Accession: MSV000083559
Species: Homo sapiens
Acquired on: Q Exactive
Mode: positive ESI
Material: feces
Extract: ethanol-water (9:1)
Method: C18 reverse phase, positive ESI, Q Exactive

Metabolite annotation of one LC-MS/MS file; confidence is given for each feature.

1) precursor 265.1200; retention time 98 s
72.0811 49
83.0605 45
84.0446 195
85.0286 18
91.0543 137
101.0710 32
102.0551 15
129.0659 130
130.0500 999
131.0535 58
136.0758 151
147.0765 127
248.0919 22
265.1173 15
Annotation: Level 2: Phenylacetylglutamine | C13H16N2O4 | [M+H]+ | NC(=O)CCC(NC(=O)Cc1ccccc1)C(=O)O. Belongs to Organic acids and derivatives / Carboxylic acids and derivatives.
Assigned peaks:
83.0605: C4H7N2+ (C9H10O4 lost)
84.0446: C4H6NO+ (C9H11NO3 lost)
91.0543: C7H7+ benzyl/tropylium
101.0710: C4H9N2O+ (C9H8O3 lost)
102.0551: C4H8NO2+ (C9H9NO2 lost)
129.0659: C5H9N2O2+ (C8H8O2 lost)
130.0500: C5H8NO3+ (C8H9NO lost)
136.0758: C8H10NO+ (C5H7NO3 lost)
147.0765: C5H11N2O3+ (C8H6O lost)
248.0919: C13H14NO4+ (NH3 lost)
265.1173: precursor

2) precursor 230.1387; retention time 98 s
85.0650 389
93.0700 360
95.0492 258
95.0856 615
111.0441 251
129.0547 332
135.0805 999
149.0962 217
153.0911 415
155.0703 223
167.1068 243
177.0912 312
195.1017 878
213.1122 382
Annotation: Ion formula C11H20NO4+; adduct and structure open.
Assigned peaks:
85.0650: C5H9O+ (C6H11NO3 lost)
93.0700: C7H9+ (C4H11NO4 lost)
95.0492: C6H7O+ (C5H13NO3 lost)
95.0856: C7H11+ (C4H9NO4 lost)
111.0441: C6H7O2+ (C5H13NO2 lost)
129.0547: C6H9O3+ (C5H11NO lost)
135.0805: C9H11O+ (C2H9NO3 lost)
149.0962: C10H13O+ (CH7NO3 lost)
153.0911: C9H13O2+ (C2H7NO2 lost)
155.0703: C8H11O3+ (C3H9NO lost)
167.1068: C10H15O2+ (CH5NO2 lost)
177.0912: C11H13O2+ (2 H2O + NH3 lost)
195.1017: C11H15O3+ (H2O + NH3 lost)
213.1122: C11H17O4+ (NH3 lost)

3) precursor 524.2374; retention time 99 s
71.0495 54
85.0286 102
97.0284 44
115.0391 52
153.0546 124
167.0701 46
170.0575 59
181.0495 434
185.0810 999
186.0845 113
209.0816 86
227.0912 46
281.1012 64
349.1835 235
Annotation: Likely formula C22H34O13 ([M+NH4]+, ion C22H38NO13+).
Assigned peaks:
71.0495: C4H7O+
85.0286: C4H5O2+
97.0284: C5H5O2+
115.0391: C5H7O3+
153.0546: C8H9O3+
167.0701: C9H11O3+
181.0495: C9H9O4+
185.0810: C9H13O4+
209.0816: C11H13O4+
227.0912: C11H15O5+
281.1012: C14H17O6+

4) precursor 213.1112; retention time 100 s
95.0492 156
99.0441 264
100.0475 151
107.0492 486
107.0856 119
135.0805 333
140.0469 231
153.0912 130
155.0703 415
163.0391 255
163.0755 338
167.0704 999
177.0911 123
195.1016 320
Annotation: Likely formula C11H16O4 ([M+H]+, ion C11H17O4+).
Assigned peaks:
95.0492: C6H7O+ (C5H10O3 lost)
99.0441: C5H7O2+ (C6H10O2 lost)
107.0492: C7H7O+ (C4H10O3 lost)
107.0856: C8H11+ (C3H6O4 lost)
135.0805: C9H11O+ (C2H6O3 lost)
140.0469: C7H8O3+•
153.0912: C9H13O2+ (C2H4O2 lost)
155.0703: C8H11O3+ (C3H6O lost)
163.0755: C10H11O2+ (CH6O2 lost)
167.0704: C9H11O3+ (C2H6O lost)
177.0911: C11H13O2+ (2 H2O lost)
195.1016: C11H15O3+ (H2O lost)

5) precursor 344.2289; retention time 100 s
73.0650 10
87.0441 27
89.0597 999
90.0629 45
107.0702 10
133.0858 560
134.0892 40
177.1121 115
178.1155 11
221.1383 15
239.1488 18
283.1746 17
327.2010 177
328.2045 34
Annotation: Best structure, with high confidence: heptaethylene glycol, OCCOCCOCCOCCOCCOCCOCCO (C14H30O8, [M+NH4]+). Class: Organooxygen compounds.
Assigned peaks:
89.0597: C4H9O2+
133.0858: C6H13O3+
177.1121: C8H17O4+ (C6H17NO4 lost)
327.2010: C14H31O8+ (NH3 lost)
Possible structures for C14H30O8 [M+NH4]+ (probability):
heptaethylene glycol, OCCOCCOCCOCCOCCOCCOCCO (0.96)
none of these (0.04)

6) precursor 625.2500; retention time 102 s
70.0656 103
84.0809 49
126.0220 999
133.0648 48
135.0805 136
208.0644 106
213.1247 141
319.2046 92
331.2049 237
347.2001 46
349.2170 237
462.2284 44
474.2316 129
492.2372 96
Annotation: Not annotated.

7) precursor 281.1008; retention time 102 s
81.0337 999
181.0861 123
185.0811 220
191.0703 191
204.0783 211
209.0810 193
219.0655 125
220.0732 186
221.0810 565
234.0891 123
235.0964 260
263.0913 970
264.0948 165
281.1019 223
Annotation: Ion formula C14H17O6+; adduct and structure open.
Assigned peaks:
81.0337: C5H5O+
181.0861: C10H13O3+ (C4H4O3 lost)
185.0811: C9H13O4+ (C5H4O2 lost)
191.0703: C11H11O3+ (C3H6O3 lost)
204.0783: C12H12O3+•
209.0810: C11H13O4+ (C3H4O2 lost)
219.0655: C12H11O4+ (C2H6O2 lost)
220.0732: C12H12O4+•
221.0810: C12H13O4+ (C2H4O2 lost)
234.0891: C13H14O4+•
235.0964: C13H15O4+ (CH2O2 lost)
263.0913: C14H15O5+ (H2O lost)
281.1019: precursor

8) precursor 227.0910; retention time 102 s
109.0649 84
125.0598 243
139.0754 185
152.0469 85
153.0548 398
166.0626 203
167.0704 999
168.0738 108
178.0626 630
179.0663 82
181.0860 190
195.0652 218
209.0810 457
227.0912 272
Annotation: Ion formula C11H15O5+; adduct and structure open.
Assigned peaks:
109.0649: C7H9O+ (C4H6O4 lost)
125.0598: C7H9O2+ (C4H6O3 lost)
139.0754: C8H11O2+ (C3H4O3 lost)
153.0548: C8H9O3+ (C3H6O2 lost)
166.0626: C9H10O3+•
167.0704: C9H11O3+ (C2H4O2 lost)
178.0626: C10H10O3+•
181.0860: C10H13O3+ (CH2O2 lost)
195.0652: C10H11O4+ (CH4O lost)
209.0810: C11H13O4+ (H2O lost)
227.0912: precursor

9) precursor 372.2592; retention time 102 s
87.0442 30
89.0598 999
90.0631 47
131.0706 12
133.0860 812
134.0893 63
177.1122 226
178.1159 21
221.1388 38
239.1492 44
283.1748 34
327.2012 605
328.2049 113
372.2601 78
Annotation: Likely formula C16H34O8 ([M+NH4]+, ion C16H38NO8+). Class: Organooxygen compounds.
Assigned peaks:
89.0598: C4H9O2+
133.0860: C6H13O3+
177.1122: C8H17O4+ (C8H21NO4 lost)
239.1492: C10H23O6+ (C6H15NO2 lost)
327.2012: C14H31O8+ (C2H7N lost)
372.2601: precursor
Possible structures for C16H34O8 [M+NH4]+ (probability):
CCOCCOCCOCCOCCOCCOCCOCCO (0.20)
none of these (0.80)

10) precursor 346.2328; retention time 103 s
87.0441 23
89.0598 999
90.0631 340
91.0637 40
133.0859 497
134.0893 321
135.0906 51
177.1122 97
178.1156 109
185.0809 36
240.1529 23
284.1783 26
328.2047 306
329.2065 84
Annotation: Unassigned.

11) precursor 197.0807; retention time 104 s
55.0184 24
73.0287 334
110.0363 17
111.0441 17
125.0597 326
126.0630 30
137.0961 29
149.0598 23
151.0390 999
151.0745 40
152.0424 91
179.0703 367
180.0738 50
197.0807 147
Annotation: Ion formula C10H13O4+; adduct and structure open. Class: Organooxygen compounds.
Assigned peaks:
73.0287: C3H5O2+ (C7H8O2 lost)
125.0597: C7H9O2+ (C3H4O2 lost)
151.0390: C8H7O3+ (C2H6O lost)
151.0745: C9H11O2+ (CH2O2 lost)
179.0703: C10H11O3+ (H2O lost)
197.0807: precursor

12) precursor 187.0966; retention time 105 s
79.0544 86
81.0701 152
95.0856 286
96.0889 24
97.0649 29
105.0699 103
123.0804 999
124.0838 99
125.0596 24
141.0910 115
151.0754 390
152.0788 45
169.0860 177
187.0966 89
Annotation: Ion formula C9H15O4+; adduct and structure open.
Assigned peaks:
79.0544: C6H7+ (C3H8O4 lost)
81.0701: C6H9+ (C3H6O4 lost)
95.0856: C7H11+ (C2H4O4 lost)
105.0699: C8H9+ (CH6O4 lost)
123.0804: C8H11O+ (CH2O2 + H2O lost)
141.0910: C8H13O2+ (CH2O2 lost)
151.0754: C9H11O2+ (2 H2O lost)
169.0860: C9H13O3+ (H2O lost)
187.0966: precursor

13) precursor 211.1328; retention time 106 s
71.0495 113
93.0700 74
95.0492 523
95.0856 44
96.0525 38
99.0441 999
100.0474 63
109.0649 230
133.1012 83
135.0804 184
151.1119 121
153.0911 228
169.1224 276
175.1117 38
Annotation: Ion formula C12H19O3+; adduct and structure open.
Assigned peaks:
71.0495: C4H7O+ (C8H12O2 lost)
93.0700: C7H9+ (C5H10O3 lost)
95.0492: C6H7O+ (C6H12O2 lost)
95.0856: C7H11+ (C5H8O3 lost)
99.0441: C5H7O2+ (C7H12O lost)
109.0649: C7H9O+ (C5H10O2 lost)
133.1012: C10H13+ (C2H6O3 lost)
135.0804: C9H11O+ (C3H8O2 lost)
151.1119: C10H15O+ (C2H4O2 lost)
153.0911: C9H13O2+ (C3H6O lost)
169.1224: C10H17O2+ (C2H2O lost)

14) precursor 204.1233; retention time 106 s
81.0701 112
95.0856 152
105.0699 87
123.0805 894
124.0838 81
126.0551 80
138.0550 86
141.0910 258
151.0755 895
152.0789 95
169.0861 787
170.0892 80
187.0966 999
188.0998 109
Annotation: Ion formula C9H18NO4+; adduct and structure open.
Assigned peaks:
81.0701: C6H9+ (C3H9NO4 lost)
95.0856: C7H11+ (C2H7NO4 lost)
105.0699: C8H9+ (CH9NO4 lost)
123.0805: C8H11O+ (CH7NO3 lost)
141.0910: C8H13O2+ (CH5NO2 lost)
151.0755: C9H11O2+ (2 H2O + NH3 lost)
169.0861: C9H13O3+ (H2O + NH3 lost)
187.0966: C9H15O4+ (NH3 lost)

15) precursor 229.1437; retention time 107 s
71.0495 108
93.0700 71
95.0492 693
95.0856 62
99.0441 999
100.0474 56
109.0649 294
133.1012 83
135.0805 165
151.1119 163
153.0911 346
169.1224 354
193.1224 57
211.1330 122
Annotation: Likely formula C12H20O4 ([M+H]+, ion C12H21O4+).
Assigned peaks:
71.0495: C4H7O+ (C8H14O3 lost)
93.0700: C7H9+ (C5H12O4 lost)
95.0492: C6H7O+ (C6H14O3 lost)
95.0856: C7H11+ (C5H10O4 lost)
99.0441: C5H7O2+ (C7H14O2 lost)
109.0649: C7H9O+ (C5H12O3 lost)
133.1012: C10H13+ (C2H8O4 lost)
135.0805: C9H11O+ (C3H10O3 lost)
151.1119: C10H15O+ (C2H6O3 lost)
153.0911: C9H13O2+ (C3H8O2 lost)
169.1224: C10H17O2+ (C2H4O2 lost)
193.1224: C12H17O2+ (2 H2O lost)
211.1330: C12H19O3+ (H2O lost)

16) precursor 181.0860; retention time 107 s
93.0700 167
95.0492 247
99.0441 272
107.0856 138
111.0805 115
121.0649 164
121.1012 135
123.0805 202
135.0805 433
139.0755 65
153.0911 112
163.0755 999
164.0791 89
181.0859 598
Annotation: Ion formula C10H13O3+; adduct and structure open.
Assigned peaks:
93.0700: C7H9+ (C3H4O3 lost)
95.0492: C6H7O+ (C4H6O2 lost)
99.0441: C5H7O2+ (C5H6O lost)
107.0856: C8H11+ (C2H2O3 lost)
111.0805: C7H11O+ (C3H2O2 lost)
121.0649: C8H9O+ (C2H4O2 lost)
123.0805: C8H11O+ (C2H2O2 lost)
135.0805: C9H11O+ (CH2O2 lost)
139.0755: C8H11O2+ (C2H2O lost)
153.0911: C9H13O2+ (CO lost)
163.0755: C10H11O2+ (H2O lost)
181.0859: precursor

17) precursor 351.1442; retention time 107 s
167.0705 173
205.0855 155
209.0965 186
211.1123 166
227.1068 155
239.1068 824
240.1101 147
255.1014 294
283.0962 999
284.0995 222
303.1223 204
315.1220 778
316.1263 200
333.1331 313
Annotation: The ion is best explained as C18H23O7+.
Assigned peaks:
167.0705: C9H11O3+ (C9H12O4 lost)
205.0855: C12H13O3+ (C6H10O4 lost)
209.0965: C15H13O+ (C3H10O6 lost)
211.1123: C15H15O+ (C3H8O6 lost)
227.1068: C15H15O2+ (C3H8O5 lost)
239.1068: C16H15O2+ (C2H8O5 lost)
255.1014: C16H15O3+ (C2H8O4 lost)
283.0962: C17H15O4+ (CH8O3 lost)
303.1223: C17H19O5+ (CH4O2 lost)
315.1220: C18H19O5+ (2 H2O lost)
333.1331: C18H21O6+ (H2O lost)

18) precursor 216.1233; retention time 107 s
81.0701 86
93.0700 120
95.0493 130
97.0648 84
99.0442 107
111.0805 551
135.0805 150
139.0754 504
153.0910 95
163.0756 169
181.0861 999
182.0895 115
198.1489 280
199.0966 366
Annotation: Ion formula C10H18NO4+; adduct and structure open.
Assigned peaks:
81.0701: C6H9+ (C4H9NO4 lost)
93.0700: C7H9+ (C3H9NO4 lost)
95.0493: C6H7O+ (C4H11NO3 lost)
97.0648: C6H9O+ (C4H9NO3 lost)
99.0442: C5H7O2+ (C5H11NO2 lost)
111.0805: C7H11O+ (C3H7NO3 lost)
135.0805: C9H11O+ (CH7NO3 lost)
139.0754: C8H11O2+ (C2H7NO2 lost)
153.0910: C9H13O2+ (CH5NO2 lost)
163.0756: C10H11O2+ (2 H2O + NH3 lost)
181.0861: C10H13O3+ (H2O + NH3 lost)
199.0966: C10H15O4+ (NH3 lost)

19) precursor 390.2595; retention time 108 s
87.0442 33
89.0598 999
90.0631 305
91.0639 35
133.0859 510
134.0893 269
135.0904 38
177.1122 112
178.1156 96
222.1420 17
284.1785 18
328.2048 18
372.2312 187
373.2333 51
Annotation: No annotation.

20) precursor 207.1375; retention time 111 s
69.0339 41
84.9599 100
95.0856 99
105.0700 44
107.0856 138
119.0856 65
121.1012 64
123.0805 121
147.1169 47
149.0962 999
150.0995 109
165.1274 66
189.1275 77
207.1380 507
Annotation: Ion formula C13H19O2+; adduct and structure open.
Assigned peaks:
69.0339: C4H5O+ (C9H14O lost)
95.0856: C7H11+ (C6H8O2 lost)
105.0700: C8H9+ (C5H10O2 lost)
107.0856: C8H11+ (C5H8O2 lost)
119.0856: C9H11+ (C4H8O2 lost)
123.0805: C8H11O+ (C5H8O lost)
147.1169: C11H15+ (C2H4O2 lost)
149.0962: C10H13O+ (C3H6O lost)
165.1274: C11H17O+ (C2H2O lost)
189.1275: C13H17O+ (H2O lost)
207.1380: precursor

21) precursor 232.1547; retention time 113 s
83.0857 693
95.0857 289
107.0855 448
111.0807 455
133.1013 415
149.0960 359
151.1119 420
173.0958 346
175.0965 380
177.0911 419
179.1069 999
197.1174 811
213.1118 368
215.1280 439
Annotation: Likely formula C11H18O4 ([M+NH4]+, ion C11H22NO4+).
Assigned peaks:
83.0857: C6H11+ (C5H11NO4 lost)
95.0857: C7H11+ (C4H11NO4 lost)
107.0855: C8H11+ (C3H11NO4 lost)
111.0807: C7H11O+ (C4H11NO3 lost)
133.1013: C10H13+ (CH9NO4 lost)
149.0960: C10H13O+ (CH9NO3 lost)
151.1119: C10H15O+ (CH7NO3 lost)
175.0965: C8H15O4+ (C3H7N lost)
179.1069: C11H15O2+ (2 H2O + NH3 lost)
197.1174: C11H17O3+ (H2O + NH3 lost)
215.1280: C11H19O4+ (NH3 lost)

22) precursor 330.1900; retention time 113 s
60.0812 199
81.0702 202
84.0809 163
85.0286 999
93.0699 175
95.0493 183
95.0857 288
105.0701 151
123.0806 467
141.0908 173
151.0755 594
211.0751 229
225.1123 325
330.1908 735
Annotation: acylcarnitine; CAR 9:2;O2; C16H27NO6; [M+H]+.
Assigned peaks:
60.0812: C3H10N+
81.0702: C6H9+
84.0809: C5H10N+
85.0286: C4H5O2+
93.0699: C7H9+
95.0493: C6H7O+
95.0857: C7H11+
105.0701: C8H9+
123.0806: C8H11O+
141.0908: C8H13O2+ (C8H15NO4 lost)
151.0755: C9H11O2+ (C7H17NO4 lost)
225.1123: C12H17O4+ (C4H11NO2 lost)
330.1908: precursor

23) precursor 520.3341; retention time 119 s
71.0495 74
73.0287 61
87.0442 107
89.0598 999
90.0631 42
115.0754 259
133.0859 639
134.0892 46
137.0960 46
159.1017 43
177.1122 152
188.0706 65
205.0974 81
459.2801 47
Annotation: Tentative: undecaethylene glycol (C22H46O12, [M+NH4]+), OCCOCCOCCOCCOCCOCCOCCOCCOCCOCCOCCO, or a close isomer. (Organooxygen compounds).
Assigned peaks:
87.0442: C4H7O2+
89.0598: C4H9O2+
133.0859: C6H13O3+
177.1122: C8H17O4+

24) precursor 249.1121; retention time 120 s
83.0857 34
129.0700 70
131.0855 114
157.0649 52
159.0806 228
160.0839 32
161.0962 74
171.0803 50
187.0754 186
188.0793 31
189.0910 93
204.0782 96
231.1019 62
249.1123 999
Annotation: Ion formula C14H17O4+; adduct and structure open.
Assigned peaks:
83.0857: C6H11+ (C8H6O4 lost)
129.0700: C10H9+ (C4H8O4 lost)
131.0855: C10H11+ (C4H6O4 lost)
157.0649: C11H9O+ (C3H8O3 lost)
159.0806: C11H11O+ (C3H6O3 lost)
161.0962: C11H13O+ (C3H4O3 lost)
171.0803: C12H11O+ (C2H6O3 lost)
187.0754: C12H11O2+ (C2H6O2 lost)
189.0910: C12H13O2+ (C2H4O2 lost)
204.0782: C12H12O3+•
231.1019: C14H15O3+ (H2O lost)
249.1123: precursor

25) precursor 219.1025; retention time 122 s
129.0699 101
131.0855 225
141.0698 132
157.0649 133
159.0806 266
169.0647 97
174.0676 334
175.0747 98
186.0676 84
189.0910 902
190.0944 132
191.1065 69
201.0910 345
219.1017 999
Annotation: Ion formula C13H15O3+; adduct and structure open.
Assigned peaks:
129.0699: C10H9+ (C3H6O3 lost)
131.0855: C10H11+ (C3H4O3 lost)
141.0698: C11H9+ (C2H6O3 lost)
157.0649: C11H9O+ (C2H6O2 lost)
159.0806: C11H11O+ (C2H4O2 lost)
169.0647: C12H9O+ (CH6O2 lost)
174.0676: C11H10O2+•
175.0747: C11H11O2+ (C2H4O lost)
189.0910: C12H13O2+ (CH2O lost)
191.1065: C12H15O2+ (CO lost)
201.0910: C13H13O2+ (H2O lost)
219.1017: precursor

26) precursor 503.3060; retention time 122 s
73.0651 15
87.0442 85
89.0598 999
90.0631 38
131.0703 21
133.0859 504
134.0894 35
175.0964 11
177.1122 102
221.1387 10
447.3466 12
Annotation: undecaethylene glycol, C22H46O12, [M+H]+, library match (level 2). SMILES C(COCCOCCOCCOCCO)OCCOCCOCCOCCOCCOCCO. Compound class: Organooxygen compounds.
Assigned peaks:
87.0442: C4H7O2+
89.0598: C4H9O2+
131.0703: C6H11O3+
133.0859: C6H13O3+
175.0964: C8H15O4+
177.1122: C8H17O4+
221.1387: C10H21O5+

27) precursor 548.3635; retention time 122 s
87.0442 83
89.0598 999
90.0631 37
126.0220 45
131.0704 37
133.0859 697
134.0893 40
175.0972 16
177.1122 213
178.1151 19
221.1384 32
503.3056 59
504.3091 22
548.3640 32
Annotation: Likely formula C24H50O12 ([M+NH4]+, ion C24H54NO12+). Class: Organooxygen compounds.
Assigned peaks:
87.0442: C4H7O2+
89.0598: C4H9O2+
133.0859: C6H13O3+
177.1122: C8H17O4+
503.3056: C22H47O12+ (C2H7N lost)
548.3640: precursor
Possible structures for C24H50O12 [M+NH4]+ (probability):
CCOCCOCCOCCOCCOCCOCCOCCOCCOCCOCCOCCO (in silico) (0.13)
none of these (0.87)

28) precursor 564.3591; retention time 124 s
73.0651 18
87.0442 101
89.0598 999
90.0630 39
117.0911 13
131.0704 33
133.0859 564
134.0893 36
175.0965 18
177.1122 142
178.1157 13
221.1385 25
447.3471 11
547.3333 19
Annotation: Neutral formula C24H50O13 ([M+NH4]+); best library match dodecaethylene glycol, SMILES OCCOCCOCCOCCOCCOCCOCCOCCOCCOCCOCCOCCO. (Organooxygen compounds).
Assigned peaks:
73.0651: C4H9O+
87.0442: C4H7O2+
89.0598: C4H9O2+
117.0911: C6H13O2+
131.0704: C6H11O3+
133.0859: C6H13O3+
175.0965: C8H15O4+
177.1122: C8H17O4+
221.1385: C10H21O5+
547.3333: C24H51O13+ (NH3 lost)

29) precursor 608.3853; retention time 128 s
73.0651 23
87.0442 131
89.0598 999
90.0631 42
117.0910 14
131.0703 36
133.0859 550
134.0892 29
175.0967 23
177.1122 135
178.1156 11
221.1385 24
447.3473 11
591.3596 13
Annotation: C26H54O14, [M+NH4]+: HO-PEG13-OH or an isomer (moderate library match). OCCOCCOCCOCCOCCOCCOCCOCCOCCOCCOCCOCCOCCO.
Assigned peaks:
73.0651: C4H9O+
87.0442: C4H7O2+
89.0598: C4H9O2+
117.0910: C6H13O2+
133.0859: C6H13O3+
177.1122: C8H17O4+
221.1385: C10H21O5+

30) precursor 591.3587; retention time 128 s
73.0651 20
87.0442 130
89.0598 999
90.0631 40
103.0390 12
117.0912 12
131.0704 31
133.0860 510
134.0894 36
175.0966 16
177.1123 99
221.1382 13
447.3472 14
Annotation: HO-PEG13-OH, C26H54O14, [M+H]+, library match (level 2). SMILES OCCOCCOCCOCCOCCOCCOCCOCCOCCOCCOCCOCCOCCO.
Assigned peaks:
87.0442: C4H7O2+
89.0598: C4H9O2+
117.0912: C6H13O2+
131.0704: C6H11O3+
133.0860: C6H13O3+
175.0966: C8H15O4+
177.1123: C8H17O4+
221.1382: C10H21O5+

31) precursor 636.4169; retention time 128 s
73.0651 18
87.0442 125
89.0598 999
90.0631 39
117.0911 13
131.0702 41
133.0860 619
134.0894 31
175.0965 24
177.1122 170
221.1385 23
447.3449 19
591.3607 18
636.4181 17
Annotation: Likely formula C28H58O14 ([M+NH4]+, ion C28H62NO14+). Class: Organooxygen compounds.
Assigned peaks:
87.0442: C4H7O2+
89.0598: C4H9O2+
131.0702: C6H11O3+
133.0860: C6H13O3+
177.1122: C8H17O4+
636.4181: precursor
Possible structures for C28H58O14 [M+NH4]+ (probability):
CCOCCOCCOCCOCCOCCOCCOCCOCCOCCOCCOCCOCCOCCO (0.19)
OCCOCCOCCOCCOCCOCCOCCCCOCCOCCOCCOCCOCCOCCO (in silico) (0.13)
none of these (0.68)

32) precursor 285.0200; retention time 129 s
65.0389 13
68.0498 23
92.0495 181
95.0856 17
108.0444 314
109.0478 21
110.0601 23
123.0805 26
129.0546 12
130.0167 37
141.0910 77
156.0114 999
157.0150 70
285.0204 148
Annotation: [M+H]+, C10H9ClN4O2S, O=S(=O)(Nc1ccc(Cl)nn1)c1ccc(N)cc1, Sulfachloropyridazine [level 2] The isomer Sulfaclozine (Nc1ccc(S(=O)(=O)Nc2cncc(Cl)n2)cc1) fits about as well. Belongs to Benzenoids > Benzene and substituted derivatives.
Assigned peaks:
65.0389: C5H5+
68.0498: C4H6N+
92.0495: C6H6N+ (C4H4ClN3O2S lost)
108.0444: C6H6NO+ (C4H4ClN3OS lost)
110.0601: C6H8NO+ (C4H2ClN3OS lost)
130.0167: C4H5ClN3+ (C6H5NO2S lost)
156.0114: C6H6NO2S+ (C4H4ClN3 lost)
285.0204: precursor

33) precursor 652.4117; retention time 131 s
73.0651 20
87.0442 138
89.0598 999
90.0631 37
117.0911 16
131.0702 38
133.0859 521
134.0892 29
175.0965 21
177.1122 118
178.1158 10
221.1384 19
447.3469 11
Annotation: [M+NH4]+ of C28H58O15. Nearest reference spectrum HO-PEG14-OH, C(COCCOCCOCCOCCOCCOCCOCCOCCO)OCCOCCOCCOCCOCCO; the fit is partial, so an isomer is as likely.
Assigned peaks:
73.0651: C4H9O+
87.0442: C4H7O2+
89.0598: C4H9O2+
117.0911: C6H13O2+
131.0702: C6H11O3+
133.0859: C6H13O3+
175.0965: C8H15O4+
177.1122: C8H17O4+
221.1384: C10H21O5+
